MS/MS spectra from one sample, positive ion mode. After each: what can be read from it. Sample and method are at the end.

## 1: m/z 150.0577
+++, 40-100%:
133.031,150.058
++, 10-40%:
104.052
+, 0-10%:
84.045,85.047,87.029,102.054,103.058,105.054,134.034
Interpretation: Best structure, with high confidence: Methionine, CSCCC(N)C(=O)O (C5H11NO2S, [M+H]+). Likely class: Carboxylic acids and derivatives. (p = 0.91). It comes off at 22 s.
Candidates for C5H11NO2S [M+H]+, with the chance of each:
  Methionine, CSCCC(N)C(=O)O 0.91
  not listed 0.09
Annotated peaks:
  102.054 = C4H8NO2+ loss of CH4S
  104.052 = C4H10NS+ loss of CH2O2
  133.031 = C5H9O2S+ loss of NH3
  150.058 = C5H12NO2S+ precursor

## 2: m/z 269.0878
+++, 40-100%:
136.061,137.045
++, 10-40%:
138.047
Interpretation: Best structure, with high confidence: Inosine, O=c1nc[nH]c2c1ncn2C1OC(CO)C(O)C1O (C10H12N4O5, [M+H]+). Likely class: Purine nucleosides. (p = 0.91). It comes off at 46 s.
Candidates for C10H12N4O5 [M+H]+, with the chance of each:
  Inosine, O=c1nc[nH]c2c1ncn2C1OC(CO)C(O)C1O 0.91
  not listed 0.09
Annotated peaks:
  137.045 = C5H5N4O+ from *n1cnc2c(=O)nc[nH]c21

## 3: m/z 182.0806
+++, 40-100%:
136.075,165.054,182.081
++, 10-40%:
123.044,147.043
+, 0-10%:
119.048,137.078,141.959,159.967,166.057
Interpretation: [M+H]+ of Tyrosine (C9H11NO3); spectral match. NC(Cc1ccc(O)cc1)C(=O)O. Compound class: Organic acids and derivatives / Carboxylic acids and derivatives. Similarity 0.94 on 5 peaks. It comes off at 36 s.
Annotated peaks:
  123.044 = C7H7O2+ loss of C2H5NO
  136.075 = C8H10NO+ loss of CH2O2
  147.043 = C9H7O2+ loss of H2O + NH3
  165.054 = C9H9O3+ loss of NH3
  182.081 = C9H12NO3+ precursor

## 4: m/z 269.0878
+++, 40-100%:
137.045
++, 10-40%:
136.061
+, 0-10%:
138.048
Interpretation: Best structure, with high confidence: Inosine, O=c1nc[nH]c2c1ncn2C1OC(CO)C(O)C1O (C10H12N4O5, [M+H]+). Likely class: Purine nucleosides. (p = 0.91). It comes off at 63 s.
Candidates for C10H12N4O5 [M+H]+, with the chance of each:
  Inosine, O=c1nc[nH]c2c1ncn2C1OC(CO)C(O)C1O 0.91
  not listed 0.09
Annotated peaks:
  137.045 = C5H5N4O+ from *n1cnc2c(=O)nc[nH]c21

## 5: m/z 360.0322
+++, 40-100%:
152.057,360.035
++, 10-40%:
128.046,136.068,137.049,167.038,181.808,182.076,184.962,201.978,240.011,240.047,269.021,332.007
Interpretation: No annotation. It comes off at 27 s.

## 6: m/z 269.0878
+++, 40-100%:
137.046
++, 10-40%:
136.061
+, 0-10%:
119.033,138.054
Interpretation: Best structure, with high confidence: Inosine, O=c1nc[nH]c2c1ncn2C1OC(CO)C(O)C1O (C10H12N4O5, [M+H]+). Likely class: Purine nucleosides. (p = 0.91). It comes off at 50 s.
Candidates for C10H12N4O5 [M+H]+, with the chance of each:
  Inosine, O=c1nc[nH]c2c1ncn2C1OC(CO)C(O)C1O 0.91
  not listed 0.09
Annotated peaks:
  136.061 = C4H10NO4+ loss of C6H3N3O
  137.046 = C5H5N4O+ from *n1cnc2c(=O)nc[nH]c21

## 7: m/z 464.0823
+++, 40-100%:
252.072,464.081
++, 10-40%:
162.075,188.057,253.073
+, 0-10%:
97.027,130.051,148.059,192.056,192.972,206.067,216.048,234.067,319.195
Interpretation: Formula C14H18N5O11P, ion [M+H]+. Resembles 2-[[9-[(2S,3S,4R,5R)-3,4-dihydroxy-5-(phosphonooxymethyl)oxolan-2-yl]purin-6-yl]amino]butanedioic acid (C1(O)C(COP(=O)(O)O)OC(n2cnc3c(NC(CC(=O)O)C(=O)O)ncnc32)C1O) but not peak for peak; possibly an isomer. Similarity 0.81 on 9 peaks. It comes off at 76 s.
Annotated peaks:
  97.027 = C5H5O2+
  162.075 = C6H12NO4+
  188.057 = C8H6N5O+
  252.072 = C9H10N5O4+
  464.081 = C14H19N5O11P+ precursor

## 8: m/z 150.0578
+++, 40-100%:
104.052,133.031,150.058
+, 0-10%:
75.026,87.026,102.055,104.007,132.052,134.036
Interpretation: Best structure, with high confidence: Methionine, CSCCC(N)C(=O)O (C5H11NO2S, [M+H]+). Likely class: Carboxylic acids and derivatives. (p = 0.91). It comes off at 22 s.
Candidates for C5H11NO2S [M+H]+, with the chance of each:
  Methionine, CSCCC(N)C(=O)O 0.91
  not listed 0.09
Annotated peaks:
  102.055 = C4H8NO2+ loss of CH4S
  104.052 = C4H10NS+ loss of CH2O2
  133.031 = C5H9O2S+ loss of NH3
  150.058 = C5H12NO2S+ precursor

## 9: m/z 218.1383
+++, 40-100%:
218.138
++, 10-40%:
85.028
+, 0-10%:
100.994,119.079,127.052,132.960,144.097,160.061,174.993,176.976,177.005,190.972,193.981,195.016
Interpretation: Ion formula C10H20NO4+; adduct and structure open. (p = 0.99). It comes off at 49 s.
Annotated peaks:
  85.028 = C4H5O2+ loss of C6H15NO2
  218.138 = C10H20NO4+ precursor

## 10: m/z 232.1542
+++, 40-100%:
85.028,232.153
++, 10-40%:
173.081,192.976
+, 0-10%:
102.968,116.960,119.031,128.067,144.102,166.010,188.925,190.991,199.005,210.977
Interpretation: [M+H]+ of CAR 4:0, C11H21NO4 (rule-based lipid annotation). It comes off at 89 s.
Annotated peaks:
  85.028 = C4H5O2+ loss of C7H17NO2
  232.153 = C11H22NO4+ precursor

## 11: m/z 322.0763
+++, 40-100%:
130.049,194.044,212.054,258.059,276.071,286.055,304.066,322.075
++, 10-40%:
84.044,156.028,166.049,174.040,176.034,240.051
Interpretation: Ion C11H16NO10+, likely [M+H]+ of C11H15NO10; structure open. Likely class: Carboxylic acids and derivatives. (p = 0.97). It comes off at 33 s.
Candidates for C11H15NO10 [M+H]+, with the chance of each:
  O=C(O)CCC(NC(=O)CC(O)(CC(=O)O)C(=O)O)C(=O)O 0.37
  O=C(O)CCC(NC(=O)C(O)(CC(=O)O)CC(=O)O)C(=O)O 0.11
  NC(CCC(=O)O)C(=O)OC(CC(=O)O)(CC(=O)O)C(=O)O 0.06
  not listed 0.46
Annotated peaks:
  84.044 = C4H6NO+
  130.049 = C5H8NO3+ loss of C6H8O7
  156.028 = C6H6NO4+ loss of C5H10O6
  166.049 = C8H8NO3+ loss of C3H8O7
  176.034 = C9H6NO3+ loss of C2H10O7
  194.044 = C9H8NO4+ loss of C2H8O6
  212.054 = C9H10NO5+ loss of C2H6O5
  240.051 = C10H10NO6+ loss of CH6O4
  276.071 = C10H14NO8+ loss of CH2O2
  286.055 = C11H12NO8+ loss of 2 H2O
  304.066 = C11H14NO9+ loss of H2O
  322.075 = C11H16NO10+ precursor

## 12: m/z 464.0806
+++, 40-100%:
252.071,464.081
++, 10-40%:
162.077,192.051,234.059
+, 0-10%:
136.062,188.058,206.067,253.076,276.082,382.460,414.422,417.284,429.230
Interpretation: C14H18N5O11P, [M+H]+: 2-[[9-[(2S,3S,4R,5R)-3,4-dihydroxy-5-(phosphonooxymethyl)oxolan-2-yl]purin-6-yl]amino]butanedioic acid or an isomer (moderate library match). O=C(O)CC(Nc1ncnc2c1ncn2C1OC(COP(=O)(O)O)C(O)C1O)C(=O)O. Belongs to Nucleosides, nucleotides, and analogues / Purine nucleotides. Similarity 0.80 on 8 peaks. It comes off at 75 s.
Annotated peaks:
  136.062 = C5H6N5+
  162.077 = C7H8N5+
  192.051 = C7H6N5O2+
  206.067 = C8H8N5O2+
  464.081 = C14H19N5O11P+ precursor

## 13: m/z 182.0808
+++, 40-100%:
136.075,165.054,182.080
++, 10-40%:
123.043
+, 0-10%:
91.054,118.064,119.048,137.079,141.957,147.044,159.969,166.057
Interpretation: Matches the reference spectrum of Tyrosine. Formula C9H11NO3, ion [M+H]+, structure NC(Cc1ccc(O)cc1)C(=O)O. Class: Organic acids and derivatives / Carboxylic acids and derivatives. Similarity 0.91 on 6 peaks. It comes off at 32 s.
Annotated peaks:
  91.054 = C7H7+ loss of C2H5NO3
  119.048 = C8H7O+ loss of CH5NO2
  123.043 = C7H7O2+ loss of C2H5NO
  136.075 = C8H10NO+ loss of CH2O2
  147.044 = C9H7O2+ loss of H2O + NH3
  165.054 = C9H9O3+ loss of NH3
  182.080 = C9H12NO3+ precursor

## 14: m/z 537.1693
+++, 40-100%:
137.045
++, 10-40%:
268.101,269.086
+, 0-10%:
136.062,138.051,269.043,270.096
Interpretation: Ion formula C20H25N8O10+; adduct and structure open. (p = 0.91). It comes off at 66 s.
Candidates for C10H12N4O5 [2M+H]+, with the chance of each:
  Inosine, O=c1nc[nH]c2c1ncn2C1OC(CO)C(O)C1O 0.30
  not listed 0.70
Annotated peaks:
  136.062 = C5H6N5+
  268.101 = C9H18NO8+
  269.086 = C9H17O9+

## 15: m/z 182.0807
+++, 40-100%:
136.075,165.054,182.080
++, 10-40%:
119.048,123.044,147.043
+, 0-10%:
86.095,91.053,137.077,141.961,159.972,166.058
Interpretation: C9H11NO3, seen as [M+H]+. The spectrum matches Tyrosine, NC(Cc1ccc(O)cc1)C(=O)O (MSI level 2). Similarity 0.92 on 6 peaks. It comes off at 23 s.
Annotated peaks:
  91.053 = C7H7+ loss of C2H5NO3
  119.048 = C8H7O+ loss of CH5NO2
  123.044 = C7H7O2+ loss of C2H5NO
  136.075 = C8H10NO+ loss of CH2O2
  147.043 = C9H7O2+ loss of H2O + NH3
  165.054 = C9H9O3+ loss of NH3
  182.080 = C9H12NO3+ precursor

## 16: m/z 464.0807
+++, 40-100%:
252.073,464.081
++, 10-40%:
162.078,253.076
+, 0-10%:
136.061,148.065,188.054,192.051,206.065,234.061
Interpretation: 2-[[9-[(2S,3S,4R,5R)-3,4-dihydroxy-5-(phosphonooxymethyl)oxolan-2-yl]purin-6-yl]amino]butanedioic acid, C14H18N5O11P, [M+H]+, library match (level 2). SMILES O=C(O)CC(Nc1ncnc2c1ncn2C1OC(COP(=O)(O)O)C(O)C1O)C(=O)O No standard was run, so an isomer is possible. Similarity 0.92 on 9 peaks. It comes off at 88 s.
Annotated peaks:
  136.061 = C5H6N5+ protonated adenine
  162.078 = C7H8N5+
  192.051 = C7H6N5O2+
  464.081 = C14H19N5O11P+ precursor

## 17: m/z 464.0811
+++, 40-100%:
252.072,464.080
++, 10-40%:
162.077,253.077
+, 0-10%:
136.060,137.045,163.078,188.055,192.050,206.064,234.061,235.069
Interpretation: [M+H]+, C14H18N5O11P, C1(n2cnc3c(NC(CC(=O)O)C(=O)O)ncnc32)OC(COP(=O)(O)O)C(O)C1O, 2-[[9-[(2S,3S,4R,5R)-3,4-dihydroxy-5-(phosphonooxymethyl)oxolan-2-yl]purin-6-yl]amino]butanedioic acid [level 2] A positional isomer or stereoisomer could give the same spectrum. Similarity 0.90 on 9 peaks. It comes off at 87 s.
Annotated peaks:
  136.060 = C4H10NO4+
  162.077 = C7H8N5+
  188.055 = C7H10NO5+
  464.080 = C14H19N5O11P+ precursor

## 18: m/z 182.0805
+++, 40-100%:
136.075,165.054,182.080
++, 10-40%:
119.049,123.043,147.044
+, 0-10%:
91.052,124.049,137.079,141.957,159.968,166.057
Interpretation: [M+H]+, C9H11NO3, NC(Cc1ccc(O)cc1)C(=O)O, Tyrosine [level 2]. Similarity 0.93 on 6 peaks. It comes off at 33 s.
Annotated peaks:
  119.049 = C8H7O+ loss of CH5NO2
  123.043 = C7H7O2+ loss of C2H5NO
  136.075 = C8H10NO+ loss of CH2O2
  147.044 = C9H7O2+ loss of H2O + NH3
  165.054 = C9H9O3+ loss of NH3
  182.080 = C9H12NO3+ precursor

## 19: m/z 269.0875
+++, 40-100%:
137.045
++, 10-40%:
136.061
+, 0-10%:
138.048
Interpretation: Best structure, with high confidence: Inosine, O=c1nc[nH]c2c1ncn2C1OC(CO)C(O)C1O (C10H12N4O5, [M+H]+). Likely class: Purine nucleosides. (p = 0.91). It comes off at 64 s.
Candidates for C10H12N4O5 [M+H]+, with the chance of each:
  Inosine, O=c1nc[nH]c2c1ncn2C1OC(CO)C(O)C1O 0.91
  not listed 0.09
Annotated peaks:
  136.061 = C4H10NO4+ loss of C6H3N3O
  137.045 = C5H5N4O+ from *n1cnc2c(=O)nc[nH]c21

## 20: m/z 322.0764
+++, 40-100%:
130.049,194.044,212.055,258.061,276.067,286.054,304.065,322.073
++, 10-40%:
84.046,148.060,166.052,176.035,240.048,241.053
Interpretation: Ion C11H16NO10+, likely [M+H]+ of C11H15NO10; structure open. Likely class: Carboxylic acids and derivatives. (p = 0.93). It comes off at 25 s.
Candidates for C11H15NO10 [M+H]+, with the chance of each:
  O=C(O)CCC(NC(=O)CC(O)(CC(=O)O)C(=O)O)C(=O)O 0.37
  O=C(O)CCC(NC(=O)C(O)(CC(=O)O)CC(=O)O)C(=O)O 0.11
  NC(CCC(=O)O)C(=O)OC(CC(=O)O)(CC(=O)O)C(=O)O 0.06
  not listed 0.46
Annotated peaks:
  130.049 = C5H8NO3+ loss of C6H8O7
  148.060 = C5H10NO4+ loss of C6H6O6
  194.044 = C9H8NO4+ loss of C2H8O6
  212.055 = C9H10NO5+ loss of C2H6O5
  258.061 = C10H12NO7+ loss of CH2O2 + H2O
  286.054 = C11H12NO8+ loss of 2 H2O
  304.065 = C11H14NO9+ loss of H2O
  322.073 = C11H16NO10+ precursor

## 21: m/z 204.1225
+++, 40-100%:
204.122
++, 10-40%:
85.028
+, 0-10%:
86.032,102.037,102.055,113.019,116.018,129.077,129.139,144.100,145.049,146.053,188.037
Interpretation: Ion formula C9H18NO4+; adduct and structure open. (p = 1.00). It comes off at 21 s.
Candidates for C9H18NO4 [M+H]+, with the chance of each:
  Acetylcarnitine, CC(=O)OC(CC(=O)O)C[N+](C)(C)C 0.30
  not listed 0.70
Annotated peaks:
  85.028 = C4H5O2+ loss of C5H13NO2
  102.055 = C4H8NO2+ loss of C5H10O2
  145.049 = C6H9O4+ loss of C3H9N
  204.122 = C9H18NO4+ precursor

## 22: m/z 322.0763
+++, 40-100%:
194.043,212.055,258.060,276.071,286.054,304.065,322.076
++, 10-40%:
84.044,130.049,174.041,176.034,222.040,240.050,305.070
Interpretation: Ion formula C11H16NO10+; adduct and structure open. Likely class: Carboxylic acids and derivatives. (p = 1.00). It comes off at 37 s.
Annotated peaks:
  84.044 = C4H6NO+
  130.049 = C5H8NO3+ loss of C6H8O7
  176.034 = C9H6NO3+ loss of C2H10O7
  194.043 = C9H8NO4+ loss of C2H8O6
  212.055 = C9H10NO5+ loss of C2H6O5
  222.040 = C10H8NO5+ loss of CH8O5
  240.050 = C10H10NO6+ loss of CH6O4
  258.060 = C10H12NO7+ loss of CH2O2 + H2O
  276.071 = C10H14NO8+ loss of CH2O2
  286.054 = C11H12NO8+ loss of 2 H2O
  304.065 = C11H14NO9+ loss of H2O
  322.076 = C11H16NO10+ precursor

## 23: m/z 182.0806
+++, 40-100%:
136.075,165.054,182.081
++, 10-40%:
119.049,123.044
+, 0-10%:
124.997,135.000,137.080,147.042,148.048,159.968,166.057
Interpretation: [M+H]+ of Tyrosine (C9H11NO3); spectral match. NC(Cc1ccc(O)cc1)C(=O)O Isomers are not excluded. Compound class: Organic acids and derivatives / Carboxylic acids and derivatives. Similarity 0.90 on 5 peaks. It comes off at 25 s.
Annotated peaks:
  119.049 = C8H7O+ loss of CH5NO2
  123.044 = C7H7O2+ loss of C2H5NO
  136.075 = C8H10NO+ loss of CH2O2
  165.054 = C9H9O3+ loss of NH3
  182.081 = C9H12NO3+ precursor

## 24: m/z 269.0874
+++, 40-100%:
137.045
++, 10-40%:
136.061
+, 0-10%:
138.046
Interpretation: Best structure, with high confidence: Inosine, O=c1nc[nH]c2c1ncn2C1OC(CO)C(O)C1O (C10H12N4O5, [M+H]+). Likely class: Purine nucleosides. (p = 0.91). It comes off at 62 s.
Candidates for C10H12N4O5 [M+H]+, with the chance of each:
  Inosine, O=c1nc[nH]c2c1ncn2C1OC(CO)C(O)C1O 0.91
  not listed 0.09
Annotated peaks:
  136.061 = C4H10NO4+ loss of C6H3N3O
  137.045 = C5H5N4O+ from *n1cnc2c(=O)nc[nH]c21

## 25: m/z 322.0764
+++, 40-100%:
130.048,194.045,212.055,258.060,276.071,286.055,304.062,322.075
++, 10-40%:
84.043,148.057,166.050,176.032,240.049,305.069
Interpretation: Ion C11H16NO10+, likely [M+H]+ of C11H15NO10; structure open. Likely class: Carboxylic acids and derivatives. (p = 0.95). It comes off at 26 s.
Candidates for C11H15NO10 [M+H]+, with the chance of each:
  O=C(O)CCC(NC(=O)CC(O)(CC(=O)O)C(=O)O)C(=O)O 0.37
  O=C(O)CCC(NC(=O)C(O)(CC(=O)O)CC(=O)O)C(=O)O 0.11
  NC(CCC(=O)O)C(=O)OC(CC(=O)O)(CC(=O)O)C(=O)O 0.06
  not listed 0.46
Annotated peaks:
  84.043 = C4H6NO+
  194.045 = C9H8NO4+ loss of C2H8O6
  212.055 = C9H10NO5+ loss of C2H6O5
  240.049 = C10H10NO6+ loss of CH6O4
  258.060 = C10H12NO7+ loss of CH2O2 + H2O
  276.071 = C10H14NO8+ loss of CH2O2
  286.055 = C11H12NO8+ loss of 2 H2O
  322.075 = C11H16NO10+ precursor

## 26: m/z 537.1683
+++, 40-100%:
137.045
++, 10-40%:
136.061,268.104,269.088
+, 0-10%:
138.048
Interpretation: Ion formula C20H25N8O10+; adduct and structure open. Likely class: Purine nucleosides. (p = 0.91). It comes off at 68 s.
Candidates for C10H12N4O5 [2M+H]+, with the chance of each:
  Inosine, O=c1nc[nH]c2c1ncn2C1OC(CO)C(O)C1O 0.30
  not listed 0.70
Annotated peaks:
  268.104 = C10H14N5O4+

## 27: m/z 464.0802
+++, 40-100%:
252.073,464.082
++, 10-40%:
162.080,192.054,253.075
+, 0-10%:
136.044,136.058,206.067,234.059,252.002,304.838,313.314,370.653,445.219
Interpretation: Formula C14H18N5O11P, ion [M+H]+. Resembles 2-[[9-[(2S,3S,4R,5R)-3,4-dihydroxy-5-(phosphonooxymethyl)oxolan-2-yl]purin-6-yl]amino]butanedioic acid (O=C(O)CC(Nc1ncnc2c1ncn2C1OC(COP(=O)(O)O)C(O)C1O)C(=O)O) but not peak for peak; possibly an isomer. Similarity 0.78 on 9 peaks. It comes off at 74 s.

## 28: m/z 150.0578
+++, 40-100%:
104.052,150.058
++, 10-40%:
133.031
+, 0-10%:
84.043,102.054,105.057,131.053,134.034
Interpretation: Best structure, with high confidence: Methionine, CSCCC(N)C(=O)O (C5H11NO2S, [M+H]+). Likely class: Carboxylic acids and derivatives. (p = 0.91). It comes off at 21 s.
Candidates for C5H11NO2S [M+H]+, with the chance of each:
  Methionine, CSCCC(N)C(=O)O 0.91
  not listed 0.09
Annotated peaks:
  102.054 = C4H8NO2+ loss of CH4S
  104.052 = C4H10NS+ loss of CH2O2
  133.031 = C5H9O2S+ loss of NH3
  150.058 = C5H12NO2S+ precursor

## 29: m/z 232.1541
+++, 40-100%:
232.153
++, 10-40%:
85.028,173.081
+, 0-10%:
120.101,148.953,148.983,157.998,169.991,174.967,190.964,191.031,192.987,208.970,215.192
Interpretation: Ion formula C11H22NO4+; adduct and structure open. (p = 1.00). It comes off at 90 s.
Annotated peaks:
  85.028 = C4H5O2+ loss of C7H17NO2
  120.101 = C5H14NO2+ loss of C6H8O2
  173.081 = C8H13O4+ loss of C3H9N
  232.153 = C11H22NO4+ precursor

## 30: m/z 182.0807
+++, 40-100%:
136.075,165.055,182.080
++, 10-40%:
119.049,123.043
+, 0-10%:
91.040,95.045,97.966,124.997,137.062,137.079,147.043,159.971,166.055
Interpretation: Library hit: Tyrosine; C9H11NO3; [M+H]+; NC(Cc1ccc(O)cc1)C(=O)O. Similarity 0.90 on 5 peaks. It comes off at 22 s.
Annotated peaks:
  119.049 = C8H7O+ loss of CH5NO2
  123.043 = C7H7O2+ loss of C2H5NO
  136.075 = C8H10NO+ loss of CH2O2
  147.043 = C9H7O2+ loss of H2O + NH3
  165.055 = C9H9O3+ loss of NH3
  182.080 = C9H12NO3+ precursor

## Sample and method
Sample origin: Mus musculus
Mass spectrometer: maXis
Health: autism spectrum disorder model
Data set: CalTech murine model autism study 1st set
